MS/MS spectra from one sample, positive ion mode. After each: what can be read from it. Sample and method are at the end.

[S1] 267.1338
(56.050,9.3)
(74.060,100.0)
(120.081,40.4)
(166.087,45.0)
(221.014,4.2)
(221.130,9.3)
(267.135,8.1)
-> [M+H]+ of H-Thr-Phe-OH (C13H18N2O4); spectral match. CC(O)C(N)C(=O)NC(Cc1ccccc1)C(=O)O. Class: Organic acids and derivatives / Carboxylic acids and derivatives. Eluted at 0.9 min.
Peak assignments: 56.050: C3H6N+; 74.060: C3H8NO+; 120.081: C8H10N+ phenylalanine immonium; 166.087: C9H12NO2+ (piece *NC(Cc1ccccc1)C(=O)O); 221.130: C12H17N2O2+ (CH2O2 lost); 267.135: C13H19N2O4+ (precursor)

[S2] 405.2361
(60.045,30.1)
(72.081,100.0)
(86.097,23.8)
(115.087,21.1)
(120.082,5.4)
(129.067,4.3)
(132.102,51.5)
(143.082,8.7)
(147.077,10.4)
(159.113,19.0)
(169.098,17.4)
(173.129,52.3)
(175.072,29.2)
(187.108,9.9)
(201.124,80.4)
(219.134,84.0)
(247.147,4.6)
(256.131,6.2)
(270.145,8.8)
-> Likely formula C17H32N4O7 ([M+H]+, ion C17H33N4O7+). Class: Polypeptides. (p = 0.99). Eluted at 1.3 min.
Structure candidates for C17H32N4O7 [M+H]+, most likely first: CC(C)CC(NC(=O)C(CO)NC(=O)C(CO)NC(=O)C(N)C(C)C)C(=O)O (in silico) (11%); CCC(C)C(NC(=O)C(CO)NC(=O)C(CO)NC(=O)C(N)C(C)C)C(=O)O (in silico) (7%); not listed (82%)
Peak assignments: 60.045: C2H6NO+; 72.081: C4H10N+; 86.097: C5H12N+; 115.087: C5H11N2O+; 120.082: C8H10N+; 132.102: C6H14NO2+; 143.082: C6H11N2O2+; 147.077: C5H11N2O3+; 159.113: C7H15N2O2+; 169.098: C8H13N2O2+; 173.129: C8H17N2O2+; 175.072: C6H11N2O4+; 187.108: C8H15N2O3+; 201.124: C9H17N2O3+; 219.134: C9H19N2O4+; 270.145: C12H20N3O4+

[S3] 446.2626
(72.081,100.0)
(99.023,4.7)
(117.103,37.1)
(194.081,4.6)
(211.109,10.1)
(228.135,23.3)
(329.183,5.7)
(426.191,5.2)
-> Likely formula C19H35N5O7 ([M+H]+, ion C19H36N5O7+). (p = 0.94). Eluted at 1.5 min.
Structure candidates for C19H35N5O7 [M+H]+, most likely first: CC(C)CC(NC(=O)C(CO)NC(=O)C(CCC(N)=O)NC(=O)C(N)C(C)C)C(=O)O (in silico) (10%); CCC(C)C(NC(=O)C(CO)NC(=O)C(CCC(N)=O)NC(=O)C(N)C(C)C)C(=O)O (in silico) (5%); not listed (85%)
Peak assignments: 72.081: C4H10N+; 117.103: C5H13N2O+; 194.081: C10H12NO3+; 211.109: C10H15N2O3+; 228.135: C10H18N3O3+; 329.183: C14H25N4O5+

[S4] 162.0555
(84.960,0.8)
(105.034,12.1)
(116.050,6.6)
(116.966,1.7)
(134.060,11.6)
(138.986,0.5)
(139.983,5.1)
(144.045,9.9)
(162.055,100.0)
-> Likely formula C9H7NO2 ([M+H]+, ion C9H8NO2+). (p = 0.96). Eluted at 1.5 min.
Peak assignments: 105.034: C7H5O+ (C2H3NO lost); 116.050: C8H6N+ (CH2O2 lost); 134.060: C8H8NO+ (CO lost); 144.045: C9H6NO+ (H2O lost); 162.055: C9H8NO2+ (precursor)

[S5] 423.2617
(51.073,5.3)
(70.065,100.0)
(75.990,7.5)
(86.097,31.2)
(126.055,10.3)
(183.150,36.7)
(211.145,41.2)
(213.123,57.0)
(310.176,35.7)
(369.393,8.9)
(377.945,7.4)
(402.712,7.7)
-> Likely formula C21H34N4O5 ([M+H]+, ion C21H35N4O5+). Class: Polypeptides. (p = 0.97). Eluted at 1.8 min.
Structure candidates for C21H34N4O5 [M+H]+, most likely first: CC(C)CC(N)C(=O)N1CCCC1C(=O)N1CCCC1C(=O)N1CCCC1C(=O)O (in silico) (12%); CCC(C)C(N)C(=O)N1CCCC1C(=O)N1CCCC1C(=O)N1CCCC1C(=O)O (in silico) (9%); not listed (79%)
Peak assignments: 70.065: C4H8N+; 86.097: C5H12N+; 126.055: C6H8NO2+; 183.150: C10H19N2O+; 211.145: C11H19N2O2+; 213.123: C10H17N2O3+; 310.176: C15H24N3O4+

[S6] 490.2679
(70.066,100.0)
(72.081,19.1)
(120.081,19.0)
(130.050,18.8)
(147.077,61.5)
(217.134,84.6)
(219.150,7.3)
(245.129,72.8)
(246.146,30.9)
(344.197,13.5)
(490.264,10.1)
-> Likely formula C24H35N5O6 ([M+H]+, ion C24H36N5O6+). Class: Polypeptides. (p = 0.99). Eluted at 2.2 min.
Structure candidates for C24H35N5O6 [M+H]+, most likely first: CC(C)C(NC(=O)C(Cc1ccccc1)NC(=O)C1CCCN1)C(=O)NC(CCC(N)=O)C(=O)O (in silico) (23%); not listed (77%)
Peak assignments: 70.066: C4H8N+; 72.081: C4H10N+; 120.081: C8H10N+; 130.050: C5H8NO3+; 147.077: C5H11N2O3+; 217.134: C13H17N2O+; 219.150: C13H19N2O+; 245.129: C14H17N2O2+; 246.146: C10H20N3O4+; 344.197: C19H26N3O3+; 490.264: C24H36N5O6+ (precursor)

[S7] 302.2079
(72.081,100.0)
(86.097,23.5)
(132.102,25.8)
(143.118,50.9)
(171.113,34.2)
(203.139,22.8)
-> Likely formula C14H27N3O4 ([M+H]+, ion C14H28N3O4+). (p = 0.97). Eluted at 2.3 min.
Structure candidates for C14H27N3O4 [M+H]+, most likely first: Ala-Val-Ile, CCC(C)C(NC(=O)C(NC(=O)C(C)N)C(C)C)C(=O)O (17%); Ala-Val-Leu, CC(C)CC(NC(=O)C(NC(=O)C(C)N)C(C)C)C(=O)O (12%); not listed (71%)
Peak assignments: 72.081: C4H10N+; 86.097: C5H12N+; 132.102: C6H14NO2+; 143.118: C7H15N2O+; 171.113: C8H15N2O2+; 203.139: C9H19N2O3+ (C5H9NO lost)

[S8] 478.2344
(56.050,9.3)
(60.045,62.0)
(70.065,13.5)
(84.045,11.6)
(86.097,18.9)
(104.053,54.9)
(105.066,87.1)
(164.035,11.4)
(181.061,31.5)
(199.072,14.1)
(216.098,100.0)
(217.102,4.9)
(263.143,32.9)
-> Likely formula C19H35N5O7S ([M+H]+, ion C19H36N5O7S+). Class: Carboxylic acids and derivatives. (p = 0.92). Eluted at 2.3 min.
Structure candidates for C19H35N5O7S [M+H]+, most likely first: CSCCC(NC(=O)C(CCC(N)=O)NC(=O)C(N)CO)C(=O)NC(CC(C)C)C(=O)O (in silico) (11%); CCC(C)C(NC(=O)C(CCSC)NC(=O)C(CCC(N)=O)NC(=O)C(N)CO)C(=O)O (in silico) (4%); not listed (85%)
Peak assignments: 56.050: C3H6N+; 60.045: C2H6NO+; 70.065: C4H8N+; 84.045: C4H6NO+; 86.097: C5H12N+; 104.053: C4H10NS+; 105.066: C3H9N2O2+; 164.035: C8H6NO3+; 181.061: C8H9N2O3+; 199.072: C8H11N2O4+; 216.098: C8H14N3O4+; 263.143: C11H23N2O3S+

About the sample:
Organism or sample type: Mus musculus
MS platform: Q Exactive
Study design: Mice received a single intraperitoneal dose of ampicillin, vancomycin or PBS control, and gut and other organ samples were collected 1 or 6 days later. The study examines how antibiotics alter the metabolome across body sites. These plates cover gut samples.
Sample metadata: method: reverse phase C18, positive ESI, Q Exactive; material: stomach; extract: methanol-water (1:1)
Study: ABX 3D Mouse Plates 1-16
